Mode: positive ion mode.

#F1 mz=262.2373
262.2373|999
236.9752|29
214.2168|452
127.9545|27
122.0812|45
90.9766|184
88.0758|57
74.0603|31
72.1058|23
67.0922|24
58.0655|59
The ion is C14H32NO3+. Class: Organonitrogen compounds. Confidence 0.94. tR 261 s.
Possible structures for C14H32NO3 [M]+ (probability): CCCCCCCCCC[N+](O)(CCO)CCO (in silico) 15% | other 85%
Peak assignments: 58.0655 C3H8N+ | 74.0603 C3H8NO+ (C11H24O2 lost) | 88.0758 C4H10NO+ (C10H22O2 lost) | 122.0812 C4H12NO3+ (C10H20 lost) | 214.2168 C13H28NO+ (CH4O2 lost) | 262.2373 C14H32NO3+ precursor

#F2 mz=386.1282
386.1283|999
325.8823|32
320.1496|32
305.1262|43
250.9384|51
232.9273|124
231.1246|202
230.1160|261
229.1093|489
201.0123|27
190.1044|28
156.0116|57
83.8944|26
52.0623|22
Likely formula C18H19N5O3S ([M+H]+, ion C18H20N5O3S+). Confidence 0.97. tR 306 s.
Possible structures for C18H19N5O3S [M+H]+ (probability): Nc1ccc(S(=O)(=O)Nc2nc3ccccc3nc2N2CCOCC2)cc1 11% | other 89%
Peak assignments: 156.0116 C6H6NO2S+ | 229.1093 C12H13N4O+ (C6H7NO2S lost) | 230.1160 C12H14N4O+• | 231.1246 C12H15N4O+ (C6H5NO2S lost) | 320.1496 C18H18N5O+ (H2O2S lost) | 386.1283 C18H20N5O3S+ precursor

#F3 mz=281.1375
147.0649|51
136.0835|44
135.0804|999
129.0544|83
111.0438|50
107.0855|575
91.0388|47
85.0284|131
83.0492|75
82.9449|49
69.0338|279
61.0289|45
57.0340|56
The ion is C15H21O5+. Confidence 1.00. tR 329 s.
Possible structures for C15H22O6 [M+H-H2O]+ (probability): Cc1ccc(C2OC(CO)C(O)C(C(O)CO)O2)cc1C 27% | Cc1ccc(C2OCC(O)C(C(O)C(O)CO)O2)cc1C 9% | Cc1ccc(C2OCC(O)C(C(O)C(O)CO)O2)c(C)c1 7% | other 57%
Peak assignments: 57.0340 C3H5O+ | 61.0289 C2H5O2+ | 69.0338 C4H5O+ | 83.0492 C5H7O+ (C10H14O4 lost) | 85.0284 C4H5O2+ (C11H16O3 lost) | 91.0388 C3H7O3+ (C12H14O2 lost) | 107.0855 C8H11+ (C7H10O5 lost) | 111.0438 C6H7O2+ (C9H14O3 lost) | 129.0544 C6H9O3+ (C9H12O2 lost) | 135.0804 C9H11O+ (C6H10O4 lost) | 147.0649 C6H11O4+ (C9H10O lost)

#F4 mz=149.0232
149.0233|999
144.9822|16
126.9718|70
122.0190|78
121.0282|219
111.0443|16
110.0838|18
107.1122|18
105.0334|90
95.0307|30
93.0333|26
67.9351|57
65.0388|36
The ion is C8H5O3+. Confidence 0.99. tR 394 s.
Peak assignments: 65.0388 C5H5+ (C3O3 lost) | 93.0333 C6H5O+ (C2O2 lost) | 105.0334 C7H5O+ (CO2 lost) | 121.0282 C7H5O2+ (CO lost) | 149.0233 C8H5O3+ precursor

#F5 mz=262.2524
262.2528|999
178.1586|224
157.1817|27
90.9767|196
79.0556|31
The ion is C18H32N+. Confidence 0.94. tR 297 s.
Peak assignments: 178.1586 C12H20N+ (C6H12 lost) | 262.2528 C18H32N+ precursor

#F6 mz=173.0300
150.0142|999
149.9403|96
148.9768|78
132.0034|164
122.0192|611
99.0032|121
Not annotated. tR 273 s.

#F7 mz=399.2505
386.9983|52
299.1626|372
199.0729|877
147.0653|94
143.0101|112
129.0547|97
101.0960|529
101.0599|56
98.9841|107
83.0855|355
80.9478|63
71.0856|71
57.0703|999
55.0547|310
The ion is C18H40O7P+. Class: Organic phosphoric acids and derivatives. Confidence 1.00. tR 383 s.
Peak assignments: 55.0547 C4H7+ | 57.0703 C4H9+ | 71.0856 C5H11+ | 83.0855 C6H11+ | 98.9841 H4O4P+ | 101.0599 C5H9O2+ | 101.0960 C6H13O+ | 129.0547 C6H9O3+ | 143.0101 C2H8O5P+ | 147.0653 C6H11O4+ | 199.0729 C6H16O5P+ | 299.1626 C12H28O6P+ (C6H12O lost)

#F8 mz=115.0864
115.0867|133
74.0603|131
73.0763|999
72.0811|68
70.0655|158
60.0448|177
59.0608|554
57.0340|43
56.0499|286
Likely formula C5H10N2O ([M+H]+, ion C5H11N2O+). Confidence 0.89. tR 562 s.
Possible structures for C5H10N2O [M+H]+ (probability): N-(1-aminopropylidene)acetamide, CCC(N)=NC(C)=O 8% | N-ethanimidoyl-N-methylacetamide, CC(=N)N(C)C(C)=O 5% | other 87%
Peak assignments: 56.0499 C3H6N+ (C2H5NO lost) | 57.0340 C3H5O+ (C2H6N2 lost) | 59.0608 C2H7N2+ (C3H4O lost) | 60.0448 C2H6NO+ (C3H5N lost) | 70.0655 C4H8N+ (CH3NO lost) | 72.0811 C4H10N+ (HNCO lost) | 73.0763 C3H9N2+ (C2H2O lost) | 74.0603 C3H8NO+ (C2H3N lost) | 115.0867 C5H11N2O+ precursor

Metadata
Source: Rattus norvegicus
Mass spectrometer: maXis
Study design: Fecal metabolomics of male F344 rats fed a control diet or a prebiotic Test diet, sampled at postnatal days 70 and 91. Some rats were exposed to inescapable tail shock stress before the second sampling. The study asks whether diet and stress change the fecal metabolome.
Material: feces
Method: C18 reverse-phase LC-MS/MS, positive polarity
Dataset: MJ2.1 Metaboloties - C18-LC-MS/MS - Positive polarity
Keywords: MJ2.1 metabolites
